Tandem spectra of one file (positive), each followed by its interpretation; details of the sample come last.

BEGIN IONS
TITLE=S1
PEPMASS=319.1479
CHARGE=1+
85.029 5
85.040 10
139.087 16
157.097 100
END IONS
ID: Best formula C17H22N2O2S as [M+H]+; not identified further. Retention time: 36 s.
Fragment ions: m/z 157.097 C7H13N2O2+; m/z 139.087 C7H11N2O+; m/z 85.040 C3H5N2O+; m/z 85.029 C4H5O2+

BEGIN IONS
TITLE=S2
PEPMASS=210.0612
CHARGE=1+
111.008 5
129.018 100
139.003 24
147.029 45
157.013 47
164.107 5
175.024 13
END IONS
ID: Neutral formula C6H8O7 ([M+NH4]+); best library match Citric acid, SMILES O=C(O)CC(O)(CC(=O)O)C(=O)O. (Organic acids and derivatives > Carboxylic acids and derivatives). Retention time: 36 s.
Fragment ions: m/z 175.024 C6H7O6+; m/z 157.013 C6H5O5+; m/z 147.029 C5H7O5+; m/z 129.018 C5H5O4+; m/z 111.008 C5H3O3+

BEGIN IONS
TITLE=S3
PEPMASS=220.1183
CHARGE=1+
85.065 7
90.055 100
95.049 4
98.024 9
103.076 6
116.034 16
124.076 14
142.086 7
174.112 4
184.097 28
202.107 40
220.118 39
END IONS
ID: Putatively pantothenic acid (C9H17NO5, [M+H]+): CC(C)(CO)C(O)C(=O)NCCC(=O)O. (Organic oxygen compounds > Organooxygen compounds). Retention time: 37 s.
Fragment ions: m/z 220.118 precursor; m/z 202.107 C9H16NO4+; m/z 184.097 C9H14NO3+; m/z 174.112 C8H16NO3+; m/z 142.086 C7H12NO2+; m/z 124.076 C7H10NO+; m/z 116.034 C4H6NO3+ from *C(=O)NCCC(=O)O; m/z 103.076 C5H11O2+ from *C(O)C(C)(C)CO; m/z 98.024 C4H4NO2+; m/z 95.049 C6H7O+; m/z 90.055 C3H8NO2+; m/z 85.065 C5H9O+

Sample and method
Source: Cucumis melo
Instrument: q-exactive
Sample metadata: treatment: seed bacterization with Bacillus subtilis 3610; time: 45 days plant; material: leaf
Dataset: Bacterized plants 2 - control and 3610
